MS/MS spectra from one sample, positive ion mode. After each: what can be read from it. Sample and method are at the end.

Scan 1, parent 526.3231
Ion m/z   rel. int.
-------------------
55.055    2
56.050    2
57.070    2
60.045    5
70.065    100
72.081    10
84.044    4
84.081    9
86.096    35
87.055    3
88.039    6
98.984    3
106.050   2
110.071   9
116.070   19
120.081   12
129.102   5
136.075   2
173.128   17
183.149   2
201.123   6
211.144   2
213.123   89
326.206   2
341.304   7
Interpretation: C25H44N5O7+; most likely C25H43N5O7 as [M+H]+. No structure assigned. Class: Polypeptides. RT 2.4 min.
Peaks:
  60.045 C2H6NO+
  70.065 C4H8N+
  72.081 C4H10N+
  84.044 C4H6NO+
  84.081 C5H10N+
  86.096 C5H12N+
  88.039 C3H6NO2+
  110.071 C5H8N3+
  116.070 C5H10NO2+
  120.081 C8H10N+
  129.102 C6H13N2O+
  173.128 C8H17N2O2+
  201.123 C9H17N2O3+
  213.123 C10H17N2O3+
  341.304 C21H41O3+
Ranked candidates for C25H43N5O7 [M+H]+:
  CCC(C)C(NC(=O)C(CO)NC(=O)C(N)CC(C)C)C(=O)N1CCCC1C(=O)N1CCCC1C(=O)O 9%
  CC(C)CC(NC(=O)C(NC(=O)C(N)C(C)C)C(C)O)C(=O)N1CCCC1C(=O)N1CCCC1C(=O)O (in silico) 8%
  something else 83%

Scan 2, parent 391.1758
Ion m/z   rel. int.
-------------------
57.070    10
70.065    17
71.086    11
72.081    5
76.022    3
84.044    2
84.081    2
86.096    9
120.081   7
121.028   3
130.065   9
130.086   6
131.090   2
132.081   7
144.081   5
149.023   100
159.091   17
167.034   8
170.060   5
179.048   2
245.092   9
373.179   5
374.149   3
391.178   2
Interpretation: C22H22N4O3, [M+H]+: H-trp-trp-oh or an isomer (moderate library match). NC(Cc1c[nH]c2ccccc12)C(=O)NC(Cc1c[nH]c2ccccc12)C(=O)O. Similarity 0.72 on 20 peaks. RT 2.4 min.
Peaks:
  57.070 C4H9+
  70.065 C4H8N+
  71.086 C5H11+
  72.081 C4H10N+
  84.081 C5H10N+
  86.096 C5H12N+
  120.081 C8H10N+
  130.065 C9H8N+
  130.086 C6H12NO2+
  132.081 C9H10N+
  144.081 C10H10N+
  149.023 C8H5O3+
  159.091 C10H11N2+
  170.060 C11H8NO+
  245.092 C13H13N2O3+
  374.149 C22H20N3O3+ (loss of NH3)
  391.178 C22H23N4O3+ precursor

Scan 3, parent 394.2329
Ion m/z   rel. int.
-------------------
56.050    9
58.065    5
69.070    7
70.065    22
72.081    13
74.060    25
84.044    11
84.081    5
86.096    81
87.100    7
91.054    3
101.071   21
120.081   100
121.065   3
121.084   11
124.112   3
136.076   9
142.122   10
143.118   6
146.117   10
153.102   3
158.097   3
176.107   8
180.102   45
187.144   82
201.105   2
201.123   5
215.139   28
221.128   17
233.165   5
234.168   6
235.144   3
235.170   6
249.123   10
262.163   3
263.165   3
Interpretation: C20H32N3O5+; most likely C20H31N3O5 as [M+H]+. No structure assigned. Class: Polypeptides. RT 2.4 min.
Peaks:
  56.050 C3H6N+
  58.065 C3H8N+
  69.070 C5H9+
  70.065 C4H8N+
  72.081 C4H10N+
  74.060 C3H8NO+
  84.044 C4H6NO+
  84.081 C5H10N+
  86.096 C5H12N+
  101.071 C4H9N2O+
  120.081 C8H10N+
  136.076 C8H10NO+
  142.122 C8H16NO+
  143.118 C7H15N2O+
  146.117 C7H16NO2+
  176.107 C11H14NO+
  180.102 C10H14NO2+
  187.144 C9H19N2O2+
  201.123 C9H17N2O3+
  215.139 C10H19N2O3+
  221.128 C12H17N2O2+
  233.165 C14H21N2O+
  249.123 C13H17N2O3+
Ranked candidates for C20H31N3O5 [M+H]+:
  COC(=O)C(Cc1ccccc1)NC(=O)C(CC(C)C)NC(=O)C(N)C(C)O (in silico) 12%
  CCC(C)C(NC(=O)C(N)C(C)O)C(=O)NC(Cc1ccccc1)C(=O)OC (in silico) 5%
  something else 83%

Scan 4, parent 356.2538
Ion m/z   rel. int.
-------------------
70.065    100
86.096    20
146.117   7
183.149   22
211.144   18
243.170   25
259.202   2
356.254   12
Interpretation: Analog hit: diprotin A | CCC(C)C(N)C(=O)N1CCCC1C(=O)NC(C(=O)O)C(C)CC | [M+H]+ | delta +14.0157 | +CH2. Formula C18H33N3O4, [M+H]+. Most simply one more CH2 (methylated form or homolog), position undetermined. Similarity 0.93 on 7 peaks. RT 2.4 min.
Peaks:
  70.065 C4H8N+
  86.096 C5H12N+
  146.117 C7H16NO2+
  183.149 C10H19N2O+
  211.144 C11H19N2O2+
  243.170 C12H23N2O3+
  356.254 C18H34N3O4+ precursor

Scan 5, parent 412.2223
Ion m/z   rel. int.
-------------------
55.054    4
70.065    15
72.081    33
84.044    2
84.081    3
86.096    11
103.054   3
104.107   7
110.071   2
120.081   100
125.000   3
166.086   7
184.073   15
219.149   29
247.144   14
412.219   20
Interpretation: C23H30N3O4+; most likely C23H29N3O4 as [M+H]+. No structure assigned. RT 2.5 min.
Peaks:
  70.065 C4H8N+
  72.081 C4H10N+
  86.096 C5H12N+
  104.107 C5H14NO+
  120.081 C8H10N+
  166.086 C9H12NO2+
  184.073 C9H12O4+•
  219.149 C13H19N2O+
  247.144 C14H19N2O2+
  412.219 C23H30N3O4+ precursor
Ranked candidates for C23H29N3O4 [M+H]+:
  Val-Phe-Phe, CC(C)C(N)C(=O)NC(Cc1ccccc1)C(=O)NC(Cc1ccccc1)C(=O)O 30%
  Phe-Val-Phe, CC(C)C(NC(=O)C(N)Cc1ccccc1)C(=O)NC(Cc1ccccc1)C(=O)O 4%
  something else 66%

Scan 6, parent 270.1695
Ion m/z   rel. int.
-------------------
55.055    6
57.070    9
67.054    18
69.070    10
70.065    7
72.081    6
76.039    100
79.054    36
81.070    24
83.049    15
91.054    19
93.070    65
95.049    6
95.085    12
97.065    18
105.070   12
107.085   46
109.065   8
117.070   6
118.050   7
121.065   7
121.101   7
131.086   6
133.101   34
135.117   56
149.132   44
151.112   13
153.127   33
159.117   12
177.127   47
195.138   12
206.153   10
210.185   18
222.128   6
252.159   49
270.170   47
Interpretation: C14H24NO4+; most likely C14H23NO4 as [M+H]+. No structure assigned. RT 2.5 min.
Peaks:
  55.055 C4H7+
  57.070 C4H9+
  67.054 C5H7+
  69.070 C5H9+
  70.065 C4H8N+
  72.081 C4H10N+
  76.039 C2H6NO2+
  79.054 C6H7+
  81.070 C6H9+
  83.049 C5H7O+
  91.054 C7H7+
  93.070 C7H9+
  95.049 C6H7O+
  95.085 C7H11+
  97.065 C6H9O+
  105.070 C8H9+
  107.085 C8H11+
  109.065 C7H9O+
  117.070 C9H9+
  118.050 C4H8NO3+
  121.065 C8H9O+
  121.101 C9H13+
  131.086 C10H11+
  133.101 C10H13+
  135.117 C10H15+
  149.132 C11H17+
  151.112 C10H15O+
  153.127 C10H17O+
  159.117 C12H15+
  177.127 C12H17O+ (loss of C2H7NO3)
  195.138 C12H19O2+ (loss of C2H5NO2)
  206.153 C13H20NO+ (loss of CH2O2 + H2O)
  252.159 C14H22NO3+ (loss of H2O)
  270.170 C14H24NO4+ precursor
Ranked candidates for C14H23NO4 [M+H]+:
  CCCCCC1C(=O)CCC1CC(=O)NCC(=O)O (in silico) 12%
  something else 88%

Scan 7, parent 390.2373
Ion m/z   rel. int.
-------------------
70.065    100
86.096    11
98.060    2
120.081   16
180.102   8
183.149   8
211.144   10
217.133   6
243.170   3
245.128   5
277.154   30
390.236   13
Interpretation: C21H32N3O4+; most likely C21H31N3O4 as [M+H]+. No structure assigned. RT 2.5 min.
Peaks:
  70.065 C4H8N+
  86.096 C5H12N+
  120.081 C8H10N+
  180.102 C10H14NO2+
  183.149 C10H19N2O+
  211.144 C11H19N2O2+
  217.133 C13H17N2O+
  245.128 C14H17N2O2+
  277.154 C15H21N2O3+
  390.236 C21H32N3O4+ precursor
Ranked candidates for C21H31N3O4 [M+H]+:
  COC(=O)C(Cc1ccccc1)NC(=O)C1CCCN1C(=O)C(N)CC(C)C (in silico) 20%
  something else 80%

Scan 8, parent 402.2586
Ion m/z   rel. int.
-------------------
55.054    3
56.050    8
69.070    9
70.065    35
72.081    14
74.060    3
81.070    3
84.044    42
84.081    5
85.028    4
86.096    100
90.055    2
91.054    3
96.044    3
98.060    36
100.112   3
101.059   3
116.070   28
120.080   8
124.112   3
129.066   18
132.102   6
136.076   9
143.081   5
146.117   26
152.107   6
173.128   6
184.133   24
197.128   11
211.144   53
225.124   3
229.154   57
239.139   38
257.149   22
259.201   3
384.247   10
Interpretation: C19H36N3O6+; most likely C19H35N3O6 as [M+H]+. No structure assigned. Class: Polypeptides. RT 2.5 min.
Peaks:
  56.050 C3H6N+
  69.070 C5H9+
  70.065 C4H8N+
  72.081 C4H10N+
  84.044 C4H6NO+
  84.081 C5H10N+
  85.028 C4H5O2+
  86.096 C5H12N+
  98.060 C5H8NO+
  116.070 C5H10NO2+
  120.080 C8H10N+
  129.066 C5H9N2O2+
  132.102 C6H14NO2+
  136.076 C8H10NO+
  143.081 C6H11N2O2+
  146.117 C7H16NO2+
  152.107 C9H14NO+
  173.128 C8H17N2O2+
  184.133 C10H18NO2+
  197.128 C10H17N2O2+
  211.144 C11H19N2O2+
  229.154 C11H21N2O3+
  239.139 C12H19N2O3+
  257.149 C12H21N2O4+
  384.247 C19H34N3O5+ (loss of H2O)

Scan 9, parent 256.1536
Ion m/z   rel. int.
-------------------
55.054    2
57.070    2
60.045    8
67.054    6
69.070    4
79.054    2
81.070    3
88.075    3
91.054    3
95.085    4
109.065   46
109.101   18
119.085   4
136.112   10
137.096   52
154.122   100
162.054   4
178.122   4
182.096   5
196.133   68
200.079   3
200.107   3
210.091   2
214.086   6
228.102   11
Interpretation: Ion formula C13H22NO4+; adduct and structure open. RT 2.5 min.
Peaks:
  60.045 C2H6NO+
  67.054 C5H7+
  69.070 C5H9+
  109.065 C7H9O+
  109.101 C8H13+
  119.085 C9H11+
  136.112 C9H14N+
  137.096 C9H13O+
  154.122 C9H16NO+
  196.133 C11H18NO2+ (loss of C2H4O2)

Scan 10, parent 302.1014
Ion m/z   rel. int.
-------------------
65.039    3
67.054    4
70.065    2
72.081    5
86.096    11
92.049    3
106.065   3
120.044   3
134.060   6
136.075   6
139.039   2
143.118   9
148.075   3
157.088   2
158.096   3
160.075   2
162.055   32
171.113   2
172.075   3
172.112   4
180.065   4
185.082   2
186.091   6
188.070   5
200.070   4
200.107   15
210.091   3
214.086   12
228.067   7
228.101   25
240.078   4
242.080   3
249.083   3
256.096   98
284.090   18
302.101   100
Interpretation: Ion formula C16H16NO5+; adduct and structure open. RT 2.5 min.
Peaks:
  72.081 C4H10N+
  134.060 C8H8NO+
  136.075 C8H10NO+
  162.055 C9H8NO2+
  180.065 C9H10NO3+
  186.091 C12H12NO+
  188.070 C11H10NO2+
  200.107 C13H14NO+
  214.086 C13H12NO2+ (loss of C3H4O3)
  228.101 C14H14NO2+ (loss of C2H2O3)
  256.096 C15H14NO3+ (loss of CH2O2)
  284.090 C16H14NO4+ (loss of H2O)
  302.101 C16H16NO5+ precursor

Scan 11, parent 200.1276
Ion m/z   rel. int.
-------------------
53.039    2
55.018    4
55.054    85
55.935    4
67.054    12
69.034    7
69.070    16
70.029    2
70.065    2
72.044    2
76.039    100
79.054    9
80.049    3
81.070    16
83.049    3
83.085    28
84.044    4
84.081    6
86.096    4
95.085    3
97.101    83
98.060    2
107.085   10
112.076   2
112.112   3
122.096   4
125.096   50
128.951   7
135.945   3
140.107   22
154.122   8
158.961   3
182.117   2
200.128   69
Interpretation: Level 3: related to the [M+H-H2O]+ ion of 3-hydroxynonanoyl glycine, CCCCCCC(O)CC(=O)NCC(=O)O, with -CH2 (-14.0157 Da). Ion formula C10H18NO3+. The scaffold is a hypothesis. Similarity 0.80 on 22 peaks. RT 2.5 min.
Peaks:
  53.039 C4H5+
  55.018 C3H3O+
  55.054 C4H7+
  67.054 C5H7+
  69.034 C4H5O+
  69.070 C5H9+
  76.039 C2H6NO2+
  79.054 C6H7+
  81.070 C6H9+
  83.049 C5H7O+
  83.085 C6H11+
  86.096 C5H12N+
  95.085 C7H11+
  97.101 C7H13+
  98.060 C5H8NO+
  107.085 C8H11+ (loss of C2H7NO3)
  112.076 C6H10NO+ (loss of C4H8O2)
  125.096 C8H13O+ (loss of C2H5NO2)
  154.122 C9H16NO+ (loss of CH2O2)
  182.117 C10H16NO2+ (loss of H2O)
  200.128 C10H18NO3+ precursor

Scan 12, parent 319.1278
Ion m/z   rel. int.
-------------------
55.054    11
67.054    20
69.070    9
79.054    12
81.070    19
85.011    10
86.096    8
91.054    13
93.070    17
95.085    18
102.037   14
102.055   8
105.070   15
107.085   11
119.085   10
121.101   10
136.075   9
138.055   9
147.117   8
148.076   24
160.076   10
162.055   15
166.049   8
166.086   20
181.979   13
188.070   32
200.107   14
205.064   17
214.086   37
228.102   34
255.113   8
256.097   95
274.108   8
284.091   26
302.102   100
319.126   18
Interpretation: Ion formula C16H19N2O5+; adduct and structure open. RT 2.5 min.
Peaks:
  55.054 C4H7+
  67.054 C5H7+
  69.070 C5H9+
  79.054 C6H7+
  81.070 C6H9+
  86.096 C5H12N+
  91.054 C7H7+
  93.070 C7H9+
  95.085 C7H11+
  102.055 C4H8NO2+
  105.070 C8H9+
  107.085 C8H11+
  119.085 C9H11+
  121.101 C9H13+
  136.075 C8H10NO+
  138.055 C7H8NO2+
  147.117 C11H15+
  148.076 C9H10NO+
  160.076 C10H10NO+
  162.055 C9H8NO2+
  166.049 C8H8NO3+
  166.086 C9H12NO2+
  188.070 C11H10NO2+
  200.107 C13H14NO+
  205.064 C15H9O+
  214.086 C13H12NO2+
  228.102 C14H14NO2+ (loss of C2H5NO3)
  255.113 C15H15N2O2+ (loss of CH2O2 + H2O)
  256.097 C15H14NO3+ (loss of CH5NO2)
  284.091 C16H14NO4+ (loss of H2O + NH3)
  302.102 C16H16NO5+ (loss of NH3)
  319.126 C16H19N2O5+ precursor

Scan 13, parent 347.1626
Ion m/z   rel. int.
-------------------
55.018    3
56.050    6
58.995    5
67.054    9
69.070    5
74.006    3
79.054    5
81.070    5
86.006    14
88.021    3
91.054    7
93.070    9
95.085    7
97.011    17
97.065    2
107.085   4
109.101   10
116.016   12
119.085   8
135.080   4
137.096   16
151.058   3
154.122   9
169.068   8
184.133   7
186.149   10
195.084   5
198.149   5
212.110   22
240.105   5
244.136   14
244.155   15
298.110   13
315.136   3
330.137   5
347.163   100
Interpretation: Best ion formula, uncertain: C15H27N2O5S+. Another ion of the same compound would help confirm this. RT 2.5 min.
Peaks:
  55.018 C3H3O+
  56.050 C3H6N+
  58.995 C2H3S+
  67.054 C5H7+
  69.070 C5H9+
  74.006 C2H4NS+
  79.054 C6H7+
  81.070 C6H9+
  86.006 C3H4NS+
  88.021 C3H6NS+
  91.054 C7H7+
  93.070 C7H9+
  95.085 C7H11+
  97.011 C5H5S+
  97.065 C6H9O+
  107.085 C8H11+
  109.101 C8H13+
  116.016 C4H6NOS+
  119.085 C9H11+
  135.080 C9H11O+
  137.096 C9H13O+
  151.058 C9H11S+
  154.122 C9H16NO+
  169.068 C9H13OS+
  184.133 C10H18NO2+
  186.149 C10H20NO2+
  195.084 C11H15OS+
  198.149 C11H20NO2+
  212.110 C11H18NOS+
  240.105 C12H18NO2S+
  244.136 C12H22NO2S+
  244.155 C12H22NO4+
  298.110 C14H20NO4S+ (loss of CH7NO)
  315.136 C14H23N2O4S+ (loss of CH4O)
  330.137 C15H24NO5S+ (loss of NH3)
  347.163 C15H27N2O5S+ precursor

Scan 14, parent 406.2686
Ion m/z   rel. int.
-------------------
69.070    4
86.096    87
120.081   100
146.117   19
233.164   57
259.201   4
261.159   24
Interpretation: C22H36N3O4+; most likely C22H35N3O4 as [M+H]+. No structure assigned. Class: Polypeptides. RT 2.6 min.
Peaks:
  69.070 C5H9+
  86.096 C5H12N+
  120.081 C8H10N+
  146.117 C7H16NO2+
  233.164 C14H21N2O+
  261.159 C15H21N2O2+

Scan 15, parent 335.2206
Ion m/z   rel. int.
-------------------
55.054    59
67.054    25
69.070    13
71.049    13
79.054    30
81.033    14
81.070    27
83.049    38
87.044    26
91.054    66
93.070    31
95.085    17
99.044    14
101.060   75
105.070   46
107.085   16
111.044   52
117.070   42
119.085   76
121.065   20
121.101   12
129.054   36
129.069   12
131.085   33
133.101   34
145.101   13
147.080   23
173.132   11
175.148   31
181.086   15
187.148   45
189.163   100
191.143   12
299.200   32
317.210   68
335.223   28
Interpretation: Ion formula C20H31O4+; adduct and structure open. RT 2.6 min.
Peaks:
  55.054 C4H7+
  67.054 C5H7+
  69.070 C5H9+
  71.049 C4H7O+
  79.054 C6H7+
  81.033 C5H5O+
  81.070 C6H9+
  83.049 C5H7O+
  87.044 C4H7O2+
  91.054 C7H7+
  93.070 C7H9+
  95.085 C7H11+
  99.044 C5H7O2+
  101.060 C5H9O2+
  105.070 C8H9+
  107.085 C8H11+
  111.044 C6H7O2+
  117.070 C9H9+
  119.085 C9H11+
  121.065 C8H9O+
  121.101 C9H13+
  129.054 C6H9O3+
  129.069 C10H9+
  131.085 C10H11+
  133.101 C10H13+
  145.101 C11H13+
  147.080 C10H11O+
  173.132 C13H17+
  175.148 C13H19+
  181.086 C10H13O3+
  187.148 C14H19+
  189.163 C14H21+
  191.143 C13H19O+
  299.200 C20H27O2+ (loss of 2 H2O)
  317.210 C20H29O3+ (loss of H2O)
  335.223 C20H31O4+ precursor
Ranked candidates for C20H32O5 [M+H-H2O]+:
  PGI2, CCCCCC(O)C=CC1C(O)CC2OC(=CCCCC(=O)O)CC21 28%
  CCCCCC(O)C=CC1C(O)CC2OC(=CCCC(=O)O)CCC21 6%
  something else 66%

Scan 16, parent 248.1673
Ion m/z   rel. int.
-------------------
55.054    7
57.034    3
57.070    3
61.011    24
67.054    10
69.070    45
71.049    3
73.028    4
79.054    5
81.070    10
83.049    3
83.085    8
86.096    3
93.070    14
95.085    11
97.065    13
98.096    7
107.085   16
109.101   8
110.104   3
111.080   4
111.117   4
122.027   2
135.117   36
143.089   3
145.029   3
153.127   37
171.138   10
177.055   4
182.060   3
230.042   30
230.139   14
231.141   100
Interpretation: Ion formula C12H26NO2S+; adduct and structure open. RT 2.6 min.
Peaks:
  55.054 C4H7+
  61.011 C2H5S+
  67.054 C5H7+
  69.070 C5H9+
  79.054 C6H7+
  81.070 C6H9+
  83.085 C6H11+
  93.070 C7H9+
  95.085 C7H11+
  97.065 C6H9O+
  98.096 C6H12N+
  107.085 C8H11+
  109.101 C8H13+
  135.117 C10H15+
  153.127 C10H17O+ (loss of C2H9NOS)
  171.138 C10H19O2+ (loss of C2H7NS)
  231.141 C12H23O2S+ (loss of NH3)

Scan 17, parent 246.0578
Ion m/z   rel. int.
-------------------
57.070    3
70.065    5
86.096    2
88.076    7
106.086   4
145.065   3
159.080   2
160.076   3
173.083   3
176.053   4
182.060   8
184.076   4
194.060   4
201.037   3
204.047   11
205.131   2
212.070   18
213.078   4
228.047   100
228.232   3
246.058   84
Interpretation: C13H12NO2S+; most likely C13H11NO2S as [M+H]+. No structure assigned. RT 2.6 min.
Peaks:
  176.053 C10H10NS+ (loss of C3H2O2)
  182.060 C12H8NO+ (loss of CH4OS)
  184.076 C12H10NO+ (loss of CH2OS)
  204.047 C11H10NOS+ (loss of C2H2O)
  212.070 C13H10NO2+ (loss of H2S)
  228.047 C13H10NOS+ (loss of H2O)
  246.058 C13H12NO2S+ precursor

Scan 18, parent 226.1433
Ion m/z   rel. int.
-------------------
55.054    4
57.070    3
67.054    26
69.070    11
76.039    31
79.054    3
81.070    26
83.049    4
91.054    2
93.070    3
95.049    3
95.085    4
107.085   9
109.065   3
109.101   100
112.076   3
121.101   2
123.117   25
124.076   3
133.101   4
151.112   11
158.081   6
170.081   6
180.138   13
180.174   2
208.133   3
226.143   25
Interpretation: Level 3: related to the [M+H-H2O]+ ion of 3-hydroxy-4-decenoic acid, CCCCCC=CC(O)CC(=O)O, with +C2H3NO (+57.0215 Da). That gives C12H20NO3+. Treat the relationship as a lead only. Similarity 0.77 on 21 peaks. RT 2.6 min.
Peaks:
  55.054 C4H7+
  57.070 C4H9+
  67.054 C5H7+
  69.070 C5H9+
  79.054 C6H7+
  81.070 C6H9+
  83.049 C5H7O+
  91.054 C7H7+
  93.070 C7H9+
  95.049 C6H7O+
  95.085 C7H11+
  107.085 C8H11+
  109.065 C7H9O+
  109.101 C8H13+
  112.076 C6H10NO+
  123.117 C9H15+
  124.076 C7H10NO+
  133.101 C10H13+ (loss of C2H7NO3)
  151.112 C10H15O+ (loss of C2H5NO2)
  158.081 C7H12NO3+ (loss of C5H8)
  170.081 C8H12NO3+ (loss of C4H8)
  180.138 C11H18NO+ (loss of CH2O2)
  208.133 C12H18NO2+ (loss of H2O)
  226.143 C12H20NO3+ precursor

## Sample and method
Organism: Mus musculus
MS platform: Q Exactive
Preparation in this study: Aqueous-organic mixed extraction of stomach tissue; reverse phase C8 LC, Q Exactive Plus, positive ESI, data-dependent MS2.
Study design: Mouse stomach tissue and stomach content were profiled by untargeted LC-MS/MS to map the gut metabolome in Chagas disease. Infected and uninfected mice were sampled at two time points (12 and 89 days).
This injection: method: C8 reverse phase, positive ESI, Q Exactive Plus, ddMS2; stomach position: right; material: stomach tissue; health: Chagas disease (infected); time: 89 days
Data set: Mice GIMap Stomach Positive
Repository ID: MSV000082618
